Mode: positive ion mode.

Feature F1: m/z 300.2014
89.060: 100.00 <C4H9O2+ (piece *CCOCCO)>
123.093: 4.10
133.086: 52.64
151.088: 15.14
177.113: 19.24
228.073: 7.95
283.175: 51.32 <C12H27O7+ (NH3 lost)>
284.184: 8.25
Annotation?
[M+NH4]+ of C12H26O7: Hexaethylene glycol, OCCOCCOCCOCCOCCOCCO. Class: Organooxygen compounds. RT 97 s.
Chance of each structure for C12H26O7 [M+NH4]+: Hexaethylene glycol, OCCOCCOCCOCCOCCOCCO 92%; not listed 8%

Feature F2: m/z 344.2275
89.060: 100.00 <C4H9O2+ (piece *CCOCCO)>
90.064: 4.89
133.086: 75.00
134.089: 5.15
151.088: 4.17
177.112: 18.19 <C8H17O4+ (piece *CCOCCOCCOCCO)>
327.201: 39.97 <C14H31O8+ (NH3 lost)>
328.204: 7.86
Best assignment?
[M+NH4]+ of C14H30O8: heptaethylene glycol, OCCOCCOCCOCCOCCOCCOCCO. Class: Organooxygen compounds. RT 113 s.
Chance of each structure for C14H30O8 [M+NH4]+: heptaethylene glycol, OCCOCCOCCOCCOCCOCCOCCO 96%; not listed 4%

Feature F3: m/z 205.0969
118.065: 9.15 <C8H8N+ (C3H5NO2 lost)>
132.081: 5.06 <C9H10N+ (C2H3NO2 lost)>
144.081: 11.43 <C10H10N+ (CH3NO2 lost)>
146.060: 73.39 <C9H8NO+ (C2H5NO lost)>
147.063: 8.29
159.092: 8.95 <C10H11N2+ (CH2O2 lost)>
170.060: 4.39 <C11H8NO+ (H2O + NH3 lost)>
188.070: 100.00 <C11H10NO2+ (NH3 lost)>
189.074: 14.81
Which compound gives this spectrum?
Putatively Tryptophan (C11H12N2O2, [M+H]+): NC(Cc1c[nH]c2ccccc12)C(=O)O Could also be O=C(O)CNCc1c[nH]c2ccccc12. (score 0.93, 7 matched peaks). RT 58 s.

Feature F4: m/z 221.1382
84.961: 4.35
89.060: 100.00 <C4H9O2+>
90.978: 8.92
102.092: 25.32
119.051: 19.80 <C8H7O+>
123.117: 14.37 <C9H15+ (CH6O5 lost)>
133.088: 30.40
149.107: 22.80
163.039: 13.40
178.125: 15.05
192.059: 79.30
206.095: 9.33
Annotation?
Likely formula C10H20O5 ([M+H]+, ion C10H21O5+). RT 96 s.
Chance of each structure: 15-Crown-5, C1COCCOCCOCCOCCO1 as [M+H]+ 24%; pentaethylene glycol, OCCOCCOCCOCCOCCO as [M+H-H2O]+ 14%; 1,2,5,8,11-pentaoxacyclopentadecane, C1CCOOCCOCCOCCOC1 as [M+H]+ 3%; not listed 59%

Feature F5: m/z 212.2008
81.071: 2.85 <C6H9+>
83.086: 1.22 <C6H11+>
88.076: 4.13 <C4H10NO+>
112.114: 2.19 <C7H14N+>
114.128: 4.92 <C7H16N+ (C6H10O lost)>
130.124: 9.42 <C7H16NO+ (C6H10 lost)>
155.071: 0.62
177.842: 0.52
188.927: 0.58
203.942: 0.51
212.201: 100.00 <precursor>
Identity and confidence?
Likely formula C13H25NO ([M+H]+, ion C13H26NO+). RT 87 s.
Chance of each structure for C13H25NO [M+H]+: N-cyclohexyl-N,4-dimethylpentanamide, CC(C)CCC(=O)N(C)C1CCCCC1 15%; not listed 85%

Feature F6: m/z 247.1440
84.961: 11.60
85.029: 29.37 <C4H5O2+>
111.046: 7.64 <C6H7O2+>
114.093: 12.27 <C6H12NO+>
115.096: 9.18
118.087: 7.71 <C5H12NO2+>
146.060: 40.09 <C9H8NO+>
173.082: 4.19
187.099: 6.99
188.071: 100.00 <C11H10NO2+ (C3H9N lost)>
189.074: 14.75
192.080: 8.78
192.914: 7.52
204.080: 10.58
210.924: 6.88
224.931: 7.92
231.091: 9.14
232.075: 7.55
237.911: 8.61
247.147: 14.27 <precursor>
Best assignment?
Ion formula C14H19N2O2+; adduct and structure open. RT 86 s.

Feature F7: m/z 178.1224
88.023: 2.29
91.055: 13.64 <C7H7+ (C4H9NO lost)>
119.049: 50.29 <C8H7O+ (C3H9N lost)>
120.053: 4.88
123.092: 4.00
132.104: 2.66
149.071: 3.08
149.109: 2.72
154.943: 2.81
155.975: 6.23
165.038: 3.77
172.952: 17.13
174.985: 11.23
178.122: 100.00 <precursor>
Which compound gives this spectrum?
Ion formula C11H16NO+; adduct and structure open. RT 59 s.

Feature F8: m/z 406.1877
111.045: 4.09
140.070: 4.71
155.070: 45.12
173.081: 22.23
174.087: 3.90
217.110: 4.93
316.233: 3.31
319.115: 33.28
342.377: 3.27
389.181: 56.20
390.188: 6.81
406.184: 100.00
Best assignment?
Unknown. RT 110 s.

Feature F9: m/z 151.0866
91.055: 5.49 <C7H7+ (CH4N2O lost)>
93.058: 12.68
106.065: 8.92 <C7H8N+ (CH3NO lost)>
107.960: 4.49
108.081: 100.00 <C7H10N+ (HNCO lost)>
109.084: 7.87
134.060: 35.45 <C8H8NO+ (NH3 lost)>
151.087: 78.66 <precursor>
Which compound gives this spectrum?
Ion formula C8H11N2O+; adduct and structure open. Class: Benzene and substituted derivatives. RT 108 s.

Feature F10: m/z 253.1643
89.060: 76.07 <C4H9O2+>
90.063: 4.19
103.076: 100.00 <C5H11O2+>
104.079: 6.71
133.086: 34.81
147.101: 16.98 <C7H15O3+>
177.112: 4.94 <C8H17O4+ (C3H8O2 lost)>
253.164: 9.09 <precursor>
Identity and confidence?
Ion formula C11H25O6+; adduct and structure open. Class: Organooxygen compounds. RT 105 s.

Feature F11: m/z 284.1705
87.045: 11.21 <C4H7O2+>
89.060: 100.00 <C4H9O2+>
90.064: 4.98
103.040: 8.20 <C4H7O3+>
103.076: 27.34 <C5H11O2+>
104.080: 4.47
117.056: 7.19 <C5H9O3+>
125.108: 5.53
133.086: 97.66
134.090: 4.44
147.103: 7.31 <C7H15O3+>
149.071: 49.02
150.076: 7.76
151.088: 5.79
167.083: 5.48
177.114: 5.52 <C8H17O4+>
205.109: 4.18 <C9H17O5+ (C2H9NO2 lost)>
207.113: 44.53
208.118: 6.57
239.148: 80.08 <C10H23O6+ (CH3NO lost)>
240.157: 5.85
253.168: 15.39
267.148: 15.67
What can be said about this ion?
Likely formula C11H22O7 ([M+NH4]+, ion C11H26NO7+). RT 102 s.
Chance of each structure for C11H22O7 [M+NH4]+: O=COCCOCCOCCOCCOCCO (in silico) 18%; not listed 82%

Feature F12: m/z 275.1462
84.961: 0.75
88.041: 0.70
93.071: 0.85 <C7H9+>
93.863: 0.61
107.087: 1.21 <C8H11+>
135.117: 5.67 <C10H15+>
142.956: 0.63
149.072: 0.95
153.128: 0.65 <C10H17O+>
157.942: 0.73
166.099: 1.29
232.930: 0.80
253.883: 1.05
275.146: 100.00 <precursor>
Identity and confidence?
Likely formula C11H24O6 ([M+Na]+, ion C11H24NaO6+). Class: Organooxygen compounds. Another ion of the same compound would help confirm this. RT 99 s.

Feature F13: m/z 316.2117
81.070: 5.08 <C6H9+>
84.081: 4.05 <C5H10N+>
102.092: 100.00 <C5H12NO+>
103.095: 6.28
115.039: 4.48 <C5H7O3+>
123.117: 22.42 <C9H15+>
128.107: 4.19 <C7H14NO+>
316.212: 50.73 <precursor>
What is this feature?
Likely formula C16H29NO5 ([M+H]+, ion C16H30NO5+). RT 104 s.
Chance of each structure for C16H29NO5 [M+H]+: COC(=O)CCC(=O)OCCN1C(C)(C)CC(O)CC1(C)C 11%; CC1(C)CC(OC(=O)CCCC(=O)O)CC(C)(C)N1CCO (in silico) 3%; COC(=O)CCC(=O)OC1CC(C)(C)N(CCO)C(C)(C)C1 (in silico) 3%; not listed 83%

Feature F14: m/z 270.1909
89.060: 66.60 <C4H9O2+>
103.076: 100.00 <C5H11O2+ (piece *CCOCCOC)>
104.079: 6.27
123.092: 4.39
133.086: 43.19
147.101: 28.05 <C7H15O3+ (piece *CCOCCOCCOC)>
177.112: 9.28 <C8H17O4+ (C3H11NO2 lost)>
253.164: 62.74 <C11H25O6+ (NH3 lost)>
254.168: 10.21
Which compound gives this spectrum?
[M+NH4]+ of C11H24O6: 2,5,8,11,14-Pentaoxahexadecan-16-ol, COCCOCCOCCOCCOCCO. Class: Organooxygen compounds. RT 106 s.
Chance of each structure for C11H24O6 [M+NH4]+: 2,5,8,11,14-Pentaoxahexadecan-16-ol, COCCOCCOCCOCCOCCO 95%; not listed 5%

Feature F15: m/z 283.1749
89.060: 100.00 <C4H9O2+ (piece *CCOCCO)>
133.086: 45.07
177.112: 10.67 <C8H17O4+ (piece *CCOCCOCCOCCO)>
239.149: 5.75 <C10H23O6+ (C2H4O lost)>
283.176: 7.92 <precursor>
Which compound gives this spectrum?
Putatively Hexaethylene glycol (C12H26O7, [M+H]+): OCCOCCOCCOCCOCCOCCO. RT 93 s.

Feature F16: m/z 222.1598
75.094: 4.51
75.100: 33.08
100.076: 52.59 <C5H10NO+>
103.077: 4.26
119.051: 4.95 <C8H7O+>
121.078: 5.01 <C7H9N2+>
124.077: 4.50 <C7H10NO+ (C5H10N2 lost)>
149.071: 51.61 <C8H9N2O+ (C4H11N lost)>
150.076: 4.89
151.087: 19.96 <C8H11N2O+ (C4H9N lost)>
155.975: 16.61
156.985: 4.94
163.041: 4.02
165.057: 4.03
176.983: 3.81
177.956: 10.96
178.125: 5.74
180.060: 3.41
200.973: 14.34
222.160: 100.00 <precursor>
Which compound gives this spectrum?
Likely formula C12H19N3O ([M+H]+, ion C12H20N3O+). Class: Benzene and substituted derivatives. RT 122 s.
Chance of each structure for C12H19N3O [M+H]+: 3-(3-amino-4-methylphenyl)-1,1-diethylurea, CCN(CC)C(=O)Nc1ccc(C)c(N)c1 12%; 3-(3-amino-2-methylphenyl)-1,1-diethylurea, CCN(CC)C(=O)Nc1cccc(N)c1C 11%; 3-(5-amino-2-methylphenyl)-1,1-diethylurea, CCN(CC)C(=O)Nc1cc(N)ccc1C 8%; not listed 69%

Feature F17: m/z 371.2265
87.045: 6.11 <C4H7O2+>
89.060: 100.00 <C4H9O2+>
90.064: 6.84
99.045: 4.11 <C5H7O2+>
107.072: 4.34 <C4H11O3+>
133.086: 56.79
134.091: 5.25
177.112: 14.45 <C8H17O4+>
Identity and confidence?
Ion formula C16H35O9+; adduct and structure open. RT 124 s.

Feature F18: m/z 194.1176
89.061: 7.63
107.051: 3.93 <C7H7O+ (C4H9NO lost)>
109.960: 3.95
133.088: 2.10
135.046: 51.76 <C8H7O2+ (C3H9N lost)>
136.047: 4.66
138.066: 9.86
142.980: 3.16
149.073: 2.22
170.975: 5.55
172.955: 3.35
177.069: 3.05
188.925: 3.42
190.965: 2.58
194.117: 100.00 <precursor>
What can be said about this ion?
Ion formula C11H16NO2+; adduct and structure open. RT 105 s.

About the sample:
Species: Homo sapiens
Mass spectrometer: Q Exactive
Preparation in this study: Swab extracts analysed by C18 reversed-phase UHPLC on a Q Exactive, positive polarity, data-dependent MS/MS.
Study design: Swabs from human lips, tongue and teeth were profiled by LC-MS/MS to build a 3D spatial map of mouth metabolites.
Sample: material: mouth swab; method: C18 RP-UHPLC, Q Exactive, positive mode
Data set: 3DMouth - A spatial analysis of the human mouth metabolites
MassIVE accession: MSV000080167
